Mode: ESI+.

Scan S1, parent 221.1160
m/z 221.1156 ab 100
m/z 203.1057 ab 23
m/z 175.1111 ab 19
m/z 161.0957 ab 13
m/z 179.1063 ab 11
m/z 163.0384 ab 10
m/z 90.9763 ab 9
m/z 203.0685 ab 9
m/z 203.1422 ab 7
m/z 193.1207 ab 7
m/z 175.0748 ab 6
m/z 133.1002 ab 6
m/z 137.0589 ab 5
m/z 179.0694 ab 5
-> The ion is C13H17O3+. (p = 1.00). tR 3.3 min.
Annotated peaks: m/z 133.1002 C10H13+ loss of C3H4O3 | m/z 137.0589 C8H9O2+ loss of C5H8O | m/z 161.0957 C11H13O+ loss of C2H4O2 | m/z 163.0384 C9H7O3+ loss of C4H10 | m/z 175.0748 C11H11O2+ loss of C2H6O | m/z 175.1111 C12H15O+ loss of CH2O2 | m/z 179.0694 C10H11O3+ loss of C3H6 | m/z 179.1063 C11H15O2+ loss of C2H2O | m/z 193.1207 C12H17O2+ loss of CO | m/z 203.1057 C13H15O2+ loss of H2O | m/z 221.1156 C13H17O3+ precursor

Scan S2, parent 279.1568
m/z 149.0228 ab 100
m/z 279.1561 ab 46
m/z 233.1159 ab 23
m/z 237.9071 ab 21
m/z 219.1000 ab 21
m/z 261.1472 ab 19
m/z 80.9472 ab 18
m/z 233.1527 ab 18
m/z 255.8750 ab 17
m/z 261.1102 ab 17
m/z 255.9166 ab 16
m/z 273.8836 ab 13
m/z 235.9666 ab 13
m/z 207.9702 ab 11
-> The ion is C16H23O4+. Class: Benzene and substituted derivatives. (p = 0.99). tR 3.4 min.
Possible structures for C16H22O4 [M+H]+ (probability): Dibutyl phthalate, CCCCOC(=O)c1ccccc1C(=O)OCCCC (0.21) | Octyl hydrogen phthalate, CCCCCCCCOC(=O)c1ccccc1C(=O)O (0.04) | none of these (0.75)
Annotated peaks: m/z 149.0228 C8H5O3+ loss of C8H18O | m/z 219.1000 C13H15O3+ loss of C3H8O | m/z 233.1159 C14H17O3+ loss of C2H6O | m/z 233.1527 C15H21O2+ loss of CH2O2 | m/z 261.1472 C16H21O3+ loss of H2O | m/z 279.1561 C16H23O4+ precursor

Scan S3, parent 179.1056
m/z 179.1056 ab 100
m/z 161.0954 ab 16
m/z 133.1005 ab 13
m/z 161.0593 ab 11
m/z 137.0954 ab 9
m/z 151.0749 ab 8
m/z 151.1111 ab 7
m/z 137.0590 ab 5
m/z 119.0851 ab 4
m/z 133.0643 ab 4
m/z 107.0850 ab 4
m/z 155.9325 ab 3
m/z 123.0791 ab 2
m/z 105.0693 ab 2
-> The ion is C11H15O2+. (p = 1.00). tR 3.5 min.
Annotated peaks: m/z 105.0693 C8H9+ loss of C3H6O2 | m/z 107.0850 C8H11+ loss of C3H4O2 | m/z 119.0851 C9H11+ loss of C2H4O2 | m/z 123.0791 C8H11O+ loss of C3H4O | m/z 133.0643 C9H9O+ loss of C2H6O | m/z 133.1005 C10H13+ loss of CH2O2 | m/z 137.0590 C8H9O2+ loss of C3H6 | m/z 137.0954 C9H13O+ loss of C2H2O | m/z 151.0749 C9H11O2+ loss of C2H4 | m/z 151.1111 C10H15O+ loss of CO | m/z 161.0954 C11H13O+ loss of H2O | m/z 179.1056 C11H15O2+ precursor

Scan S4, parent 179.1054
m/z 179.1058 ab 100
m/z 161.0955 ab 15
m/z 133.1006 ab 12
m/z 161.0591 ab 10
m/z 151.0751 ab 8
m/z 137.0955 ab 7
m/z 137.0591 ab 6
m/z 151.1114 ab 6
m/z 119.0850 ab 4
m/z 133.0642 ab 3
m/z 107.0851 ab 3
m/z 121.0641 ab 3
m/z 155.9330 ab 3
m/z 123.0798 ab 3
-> The ion is C11H15O2+. (p = 1.00). tR 3.5 min.
Annotated peaks: m/z 107.0851 C8H11+ loss of C3H4O2 | m/z 119.0850 C9H11+ loss of C2H4O2 | m/z 121.0641 C8H9O+ loss of C3H6O | m/z 123.0798 C8H11O+ loss of C3H4O | m/z 133.0642 C9H9O+ loss of C2H6O | m/z 133.1006 C10H13+ loss of CH2O2 | m/z 137.0591 C8H9O2+ loss of C3H6 | m/z 137.0955 C9H13O+ loss of C2H2O | m/z 151.0751 C9H11O2+ loss of C2H4 | m/z 151.1114 C10H15O+ loss of CO | m/z 161.0955 C11H13O+ loss of H2O | m/z 179.1058 C11H15O2+ precursor

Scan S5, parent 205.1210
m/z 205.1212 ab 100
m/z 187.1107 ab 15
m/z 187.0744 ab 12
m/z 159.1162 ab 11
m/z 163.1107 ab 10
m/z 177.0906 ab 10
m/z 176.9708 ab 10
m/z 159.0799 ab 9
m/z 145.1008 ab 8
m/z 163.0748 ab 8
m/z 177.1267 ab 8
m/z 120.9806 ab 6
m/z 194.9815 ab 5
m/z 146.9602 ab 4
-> The ion is C13H17O2+. (p = 1.00). tR 3.4 min.
Annotated peaks: m/z 145.1008 C11H13+ loss of C2H4O2 | m/z 159.0799 C11H11O+ loss of C2H6O | m/z 159.1162 C12H15+ loss of CH2O2 | m/z 163.0748 C10H11O2+ loss of C3H6 | m/z 163.1107 C11H15O+ loss of C2H2O | m/z 177.0906 C11H13O2+ loss of C2H4 | m/z 177.1267 C12H17O+ loss of CO | m/z 187.1107 C13H15O+ loss of H2O | m/z 205.1212 C13H17O2+ precursor

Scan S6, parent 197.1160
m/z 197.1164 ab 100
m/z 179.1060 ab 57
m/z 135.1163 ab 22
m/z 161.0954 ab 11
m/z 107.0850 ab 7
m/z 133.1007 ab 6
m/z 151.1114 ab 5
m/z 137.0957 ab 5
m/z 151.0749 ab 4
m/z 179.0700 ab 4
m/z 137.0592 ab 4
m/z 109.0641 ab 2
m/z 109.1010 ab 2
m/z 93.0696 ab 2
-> C11H16O3, seen as [M+H]+. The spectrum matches Loliolide, CC1(C)CC(O)CC2(C)OC(=O)C=C12 (MSI level 2). (Organoheterocyclic compounds > Benzofurans). tR 3.5 min.
Annotated peaks: m/z 93.0696 C7H9+ loss of C4H8O3 | m/z 107.0850 C8H11+ loss of C3H6O3 | m/z 109.0641 C7H9O+ loss of C4H8O2 | m/z 109.1010 C8H13+ loss of C3H4O3 | m/z 133.1007 C10H13+ loss of CH2O2 + H2O | m/z 135.1163 C10H15+ loss of CH2O3 | m/z 137.0592 C8H9O2+ loss of C3H8O | m/z 137.0957 C9H13O+ loss of C2H4O2 | m/z 151.0749 C9H11O2+ loss of C2H6O | m/z 151.1114 C10H15O+ loss of CH2O2 | m/z 161.0954 C11H13O+ loss of 2 H2O | m/z 179.1060 C11H15O2+ loss of H2O | m/z 197.1164 C11H17O3+ precursor

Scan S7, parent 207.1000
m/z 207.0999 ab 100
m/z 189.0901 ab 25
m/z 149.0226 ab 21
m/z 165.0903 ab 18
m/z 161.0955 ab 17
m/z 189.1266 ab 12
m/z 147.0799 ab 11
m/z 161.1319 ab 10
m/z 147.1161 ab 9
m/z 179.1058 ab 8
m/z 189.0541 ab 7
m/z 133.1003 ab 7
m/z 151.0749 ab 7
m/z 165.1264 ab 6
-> The ion is C12H15O3+. (p = 1.00). tR 3.3 min.
Annotated peaks: m/z 133.1003 C10H13+ loss of C2H2O3 | m/z 147.0799 C10H11O+ loss of C2H4O2 | m/z 149.0226 C8H5O3+ loss of C4H10 | m/z 151.0749 C9H11O2+ loss of C3H4O | m/z 161.0955 C11H13O+ loss of CH2O2 | m/z 165.0903 C10H13O2+ loss of C2H2O | m/z 179.1058 C11H15O2+ loss of CO | m/z 189.0901 C12H13O2+ loss of H2O | m/z 207.0999 C12H15O3+ precursor

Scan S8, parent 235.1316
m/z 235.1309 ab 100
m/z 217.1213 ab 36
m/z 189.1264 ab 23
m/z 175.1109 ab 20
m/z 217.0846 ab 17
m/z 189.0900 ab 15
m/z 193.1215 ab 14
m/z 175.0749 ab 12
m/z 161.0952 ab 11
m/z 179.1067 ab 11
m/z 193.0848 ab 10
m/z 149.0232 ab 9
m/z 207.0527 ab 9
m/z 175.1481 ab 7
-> The ion is C14H19O3+. (p = 1.00). tR 3.5 min.
Annotated peaks: m/z 149.0232 C8H5O3+ loss of C6H14 | m/z 161.0952 C11H13O+ loss of C3H6O2 | m/z 175.0749 C11H11O2+ loss of C3H8O | m/z 175.1109 C12H15O+ loss of C2H4O2 | m/z 179.1067 C11H15O2+ loss of C3H4O | m/z 189.0900 C12H13O2+ loss of C2H6O | m/z 189.1264 C13H17O+ loss of CH2O2 | m/z 193.0848 C11H13O3+ loss of C3H6 | m/z 193.1215 C12H17O2+ loss of C2H2O | m/z 217.1213 C14H17O2+ loss of H2O | m/z 235.1309 C14H19O3+ precursor

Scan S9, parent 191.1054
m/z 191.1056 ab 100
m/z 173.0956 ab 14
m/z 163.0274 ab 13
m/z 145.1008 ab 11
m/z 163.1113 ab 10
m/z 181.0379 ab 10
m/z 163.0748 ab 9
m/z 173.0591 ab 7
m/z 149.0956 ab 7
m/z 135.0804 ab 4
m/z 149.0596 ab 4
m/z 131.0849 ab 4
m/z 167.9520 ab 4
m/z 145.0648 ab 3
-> The ion is C12H15O2+. (p = 1.00). tR 3.4 min.
Annotated peaks: m/z 131.0849 C10H11+ loss of C2H4O2 | m/z 135.0804 C9H11O+ loss of C3H4O | m/z 145.0648 C10H9O+ loss of C2H6O | m/z 145.1008 C11H13+ loss of CH2O2 | m/z 149.0596 C9H9O2+ loss of C3H6 | m/z 149.0956 C10H13O+ loss of C2H2O | m/z 163.0748 C10H11O2+ loss of C2H4 | m/z 163.1113 C11H15O+ loss of CO | m/z 173.0956 C12H13O+ loss of H2O | m/z 191.1056 C12H15O2+ precursor

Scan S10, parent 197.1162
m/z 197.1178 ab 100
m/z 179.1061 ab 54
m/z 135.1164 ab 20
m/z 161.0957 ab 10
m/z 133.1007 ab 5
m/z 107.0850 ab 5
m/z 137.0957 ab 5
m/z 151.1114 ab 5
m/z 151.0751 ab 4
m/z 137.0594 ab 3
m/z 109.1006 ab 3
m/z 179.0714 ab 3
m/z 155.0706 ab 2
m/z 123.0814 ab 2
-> [M+H]+ of C11H16O3. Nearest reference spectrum Loliolide, OC1CC(C)(C)C2=CC(=O)OC2(C)C1; the fit is partial, so an isomer is as likely. Compound class: Benzofurans. tR 3.5 min.
Annotated peaks: m/z 107.0850 C8H11+ loss of C3H6O3 | m/z 109.1006 C8H13+ loss of C3H4O3 | m/z 133.1007 C10H13+ loss of CH2O2 + H2O | m/z 135.1164 C10H15+ loss of CH2O3 | m/z 137.0594 C8H9O2+ loss of C3H8O | m/z 137.0957 C9H13O+ loss of C2H4O2 | m/z 151.0751 C9H11O2+ loss of C2H6O | m/z 151.1114 C10H15O+ loss of CH2O2 | m/z 161.0957 C11H13O+ loss of 2 H2O | m/z 179.1061 C11H15O2+ loss of H2O | m/z 197.1178 C11H17O3+ precursor

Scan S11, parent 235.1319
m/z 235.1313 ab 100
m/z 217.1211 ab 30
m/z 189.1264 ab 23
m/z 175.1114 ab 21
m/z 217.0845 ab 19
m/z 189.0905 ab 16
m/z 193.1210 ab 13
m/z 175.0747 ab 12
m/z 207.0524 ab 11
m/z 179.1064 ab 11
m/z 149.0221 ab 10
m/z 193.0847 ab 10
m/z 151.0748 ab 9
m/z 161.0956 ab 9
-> The ion is C14H19O3+. (p = 1.00). tR 3.5 min.
Annotated peaks: m/z 149.0221 C8H5O3+ loss of C6H14 | m/z 151.0748 C9H11O2+ loss of C5H8O | m/z 161.0956 C11H13O+ loss of C3H6O2 | m/z 175.0747 C11H11O2+ loss of C3H8O | m/z 175.1114 C12H15O+ loss of C2H4O2 | m/z 179.1064 C11H15O2+ loss of C3H4O | m/z 189.0905 C12H13O2+ loss of C2H6O | m/z 189.1264 C13H17O+ loss of CH2O2 | m/z 193.0847 C11H13O3+ loss of C3H6 | m/z 193.1210 C12H17O2+ loss of C2H2O | m/z 217.1211 C14H17O2+ loss of H2O | m/z 235.1313 C14H19O3+ precursor

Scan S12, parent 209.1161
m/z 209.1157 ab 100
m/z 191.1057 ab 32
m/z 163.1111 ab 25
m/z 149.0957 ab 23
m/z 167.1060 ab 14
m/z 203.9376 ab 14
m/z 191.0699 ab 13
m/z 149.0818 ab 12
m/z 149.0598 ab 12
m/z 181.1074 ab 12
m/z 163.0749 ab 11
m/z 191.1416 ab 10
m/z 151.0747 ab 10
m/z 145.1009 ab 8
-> The ion is C12H17O3+. (p = 1.00). tR 3.4 min.
Annotated peaks: m/z 145.1009 C11H13+ loss of CH2O2 + H2O | m/z 149.0598 C9H9O2+ loss of C3H8O | m/z 149.0957 C10H13O+ loss of C2H4O2 | m/z 151.0747 C9H11O2+ loss of C3H6O | m/z 163.0749 C10H11O2+ loss of C2H6O | m/z 163.1111 C11H15O+ loss of CH2O2 | m/z 167.1060 C10H15O2+ loss of C2H2O | m/z 191.1057 C12H15O2+ loss of H2O | m/z 209.1157 C12H17O3+ precursor

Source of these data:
Acquired on: LTQ Orbitrap Elite
Study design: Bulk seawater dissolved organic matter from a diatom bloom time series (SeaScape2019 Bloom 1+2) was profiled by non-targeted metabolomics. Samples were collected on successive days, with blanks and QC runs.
Run details: run type: blank
Study: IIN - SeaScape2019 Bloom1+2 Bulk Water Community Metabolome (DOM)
Tags: Exometabolome, DOM, non-targeted Metabolomics, Ocean Community Metabolome
MassIVE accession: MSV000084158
